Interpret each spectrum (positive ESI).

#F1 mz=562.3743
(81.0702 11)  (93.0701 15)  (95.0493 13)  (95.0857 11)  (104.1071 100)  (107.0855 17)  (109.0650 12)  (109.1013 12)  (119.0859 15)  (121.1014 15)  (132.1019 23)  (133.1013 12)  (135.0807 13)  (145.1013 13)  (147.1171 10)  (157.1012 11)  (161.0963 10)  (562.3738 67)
Ion formula probably C32H52NO7+. Confidence 0.81. It comes off at 9.8 min.
Assigned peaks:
81.0702 = C6H9+
93.0701 = C7H9+
95.0493 = C6H7O+
95.0857 = C7H11+
104.1071 = C5H14NO+
107.0855 = C8H11+
109.0650 = C7H9O+
109.1013 = C8H13+
119.0859 = C9H11+
121.1014 = C9H13+
132.1019 = C6H14NO2+
133.1013 = C10H13+
135.0807 = C9H11O+
145.1013 = C11H13+
147.1171 = C11H15+
157.1012 = C12H13+
161.0963 = C11H13O+
562.3738 = precursor

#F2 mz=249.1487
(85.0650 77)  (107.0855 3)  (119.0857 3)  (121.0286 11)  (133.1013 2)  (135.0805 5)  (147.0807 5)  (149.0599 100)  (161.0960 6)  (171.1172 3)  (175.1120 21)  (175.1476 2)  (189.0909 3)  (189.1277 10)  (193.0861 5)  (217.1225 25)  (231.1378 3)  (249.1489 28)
Composition C15H21O3+; not identified further. Confidence 1.00. It comes off at 9.8 min.
Assigned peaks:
85.0650 = C5H9O+
121.0286 = C7H5O2+
135.0805 = C9H11O+
147.0807 = C10H11O+
149.0599 = C9H9O2+
161.0960 = C11H13O+ loss of C4H8O2
175.1120 = C12H15O+ loss of C3H6O2
189.1277 = C13H17O+ loss of C2H4O2
193.0861 = C11H13O3+ loss of C4H8
217.1225 = C14H17O2+ loss of CH4O
249.1489 = precursor

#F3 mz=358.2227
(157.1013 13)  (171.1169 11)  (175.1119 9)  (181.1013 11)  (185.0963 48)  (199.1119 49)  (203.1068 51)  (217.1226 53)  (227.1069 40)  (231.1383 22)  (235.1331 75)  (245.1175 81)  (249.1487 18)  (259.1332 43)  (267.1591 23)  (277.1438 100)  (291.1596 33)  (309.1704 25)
Ion C18H32NO6+, likely [M+NH4]+ of C18H28O6; structure open. Confidence 0.99. It comes off at 9.8 min.
Assigned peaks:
157.1013 = C12H13+
171.1169 = C13H15+
175.1119 = C12H15O+
181.1013 = C14H13+
185.0963 = C13H13O+
227.1069 = C15H15O2+
231.1383 = C15H19O2+
245.1175 = C15H17O3+
249.1487 = C15H21O3+
259.1332 = C16H19O3+ loss of C2H13NO3
267.1591 = C15H23O4+ loss of C3H9NO2
277.1438 = C16H21O4+ loss of C2H11NO2
291.1596 = C17H23O4+ loss of CH9NO2
309.1704 = C17H25O5+ loss of CH7NO

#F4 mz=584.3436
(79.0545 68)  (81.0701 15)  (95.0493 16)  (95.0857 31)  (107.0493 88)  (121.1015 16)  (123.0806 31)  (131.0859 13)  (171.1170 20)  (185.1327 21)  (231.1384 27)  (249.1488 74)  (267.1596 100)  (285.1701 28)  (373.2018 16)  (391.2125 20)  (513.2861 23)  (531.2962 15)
Ion C30H50NO10+, likely [M+NH4]+ of C30H46O10; structure open. Confidence 0.98. It comes off at 9.8 min.
Assigned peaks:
79.0545 = C6H7+
81.0701 = C6H9+
95.0493 = C6H7O+
95.0857 = C7H11+
107.0493 = C7H7O+
121.1015 = C9H13+
123.0806 = C8H11O+
131.0859 = C10H11+
171.1170 = C13H15+
185.1327 = C14H17+
231.1384 = C15H19O2+
249.1488 = C15H21O3+
267.1596 = C15H23O4+
285.1701 = C15H25O5+
391.2125 = C22H31O6+
513.2861 = C30H41O7+ loss of H9NO3
531.2962 = C30H43O8+ loss of 2 H2O + NH3

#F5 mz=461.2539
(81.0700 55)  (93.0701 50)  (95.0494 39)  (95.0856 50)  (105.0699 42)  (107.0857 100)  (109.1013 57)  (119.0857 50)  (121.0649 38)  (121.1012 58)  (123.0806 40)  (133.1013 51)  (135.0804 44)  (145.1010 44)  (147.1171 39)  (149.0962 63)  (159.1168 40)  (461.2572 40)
Composition C26H37O7+; not identified further. Confidence 1.00. It comes off at 9.8 min.
Assigned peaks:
81.0700 = C6H9+
93.0701 = C7H9+
95.0494 = C6H7O+
95.0856 = C7H11+
105.0699 = C8H9+
107.0857 = C8H11+
109.1013 = C8H13+
119.0857 = C9H11+
121.0649 = C8H9O+
121.1012 = C9H13+
123.0806 = C8H11O+
133.1013 = C10H13+
135.0804 = C9H11O+
145.1010 = C11H13+
147.1171 = C11H15+
149.0962 = C10H13O+
159.1168 = C12H15+
461.2572 = precursor

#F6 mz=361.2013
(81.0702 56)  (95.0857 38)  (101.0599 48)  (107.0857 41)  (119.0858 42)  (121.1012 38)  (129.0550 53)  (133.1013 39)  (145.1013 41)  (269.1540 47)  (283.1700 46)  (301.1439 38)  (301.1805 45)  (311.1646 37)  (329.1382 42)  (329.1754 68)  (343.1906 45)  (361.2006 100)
Composition C21H29O5+; not identified further. Confidence 1.00. It comes off at 9.8 min.
Assigned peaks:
81.0702 = C6H9+
95.0857 = C7H11+
101.0599 = C5H9O2+
107.0857 = C8H11+
119.0858 = C9H11+
121.1012 = C9H13+
129.0550 = C6H9O3+
133.1013 = C10H13+
145.1013 = C11H13+
269.1540 = C18H21O2+ loss of C3H8O3
283.1700 = C19H23O2+ loss of C2H6O3
301.1439 = C18H21O4+ loss of C3H8O
301.1805 = C19H25O3+ loss of C2H4O2
311.1646 = C20H23O3+ loss of CH6O2
329.1754 = C20H25O4+ loss of CH4O
343.1906 = C21H27O4+ loss of H2O
361.2006 = precursor

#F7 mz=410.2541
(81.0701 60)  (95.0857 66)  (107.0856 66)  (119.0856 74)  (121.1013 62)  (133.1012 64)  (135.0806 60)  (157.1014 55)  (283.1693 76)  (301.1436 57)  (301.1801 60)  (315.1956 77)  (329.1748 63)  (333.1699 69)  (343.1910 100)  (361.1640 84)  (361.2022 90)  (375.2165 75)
Ion C22H36NO6+, likely [M+NH4]+ of C22H32O6; structure open. Confidence 0.93. It comes off at 9.8 min.
Assigned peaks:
81.0701 = C6H9+
95.0857 = C7H11+
107.0856 = C8H11+
119.0856 = C9H11+
121.1013 = C9H13+
133.1012 = C10H13+
135.0806 = C9H11O+
157.1014 = C12H13+
283.1693 = C19H23O2+
301.1801 = C19H25O3+
315.1956 = C20H27O3+ loss of C2H9NO3
329.1748 = C20H25O4+ loss of C2H11NO2
333.1699 = C19H25O5+ loss of C3H11NO
343.1910 = C21H27O4+ loss of CH9NO2
361.2022 = C21H29O5+ loss of CH7NO
375.2165 = C22H31O5+ loss of H2O + NH3

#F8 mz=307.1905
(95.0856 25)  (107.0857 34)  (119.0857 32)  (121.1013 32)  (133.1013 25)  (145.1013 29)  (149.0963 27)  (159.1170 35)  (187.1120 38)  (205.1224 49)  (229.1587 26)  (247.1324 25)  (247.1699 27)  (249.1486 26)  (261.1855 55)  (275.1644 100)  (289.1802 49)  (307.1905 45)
Composition C18H27O4+; not identified further. Confidence 1.00. It comes off at 9.8 min.
Assigned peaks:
95.0856 = C7H11+
107.0857 = C8H11+
119.0857 = C9H11+
121.1013 = C9H13+
133.1013 = C10H13+
145.1013 = C11H13+
149.0963 = C10H13O+
159.1170 = C12H15+
187.1120 = C13H15O+
205.1224 = C13H17O2+
229.1587 = C16H21O+ loss of C2H6O3
247.1324 = C15H19O3+ loss of C3H8O
247.1699 = C16H23O2+ loss of C2H4O2
249.1486 = C15H21O3+ loss of C3H6O
261.1855 = C17H25O2+ loss of CH2O2
275.1644 = C17H23O3+ loss of CH4O
289.1802 = C18H25O3+ loss of H2O
307.1905 = precursor

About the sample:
Source given for the study: Ocean Environmental Samples
Mass spectrometer: Q Exactive
This injection: method: Q Exactive
Project: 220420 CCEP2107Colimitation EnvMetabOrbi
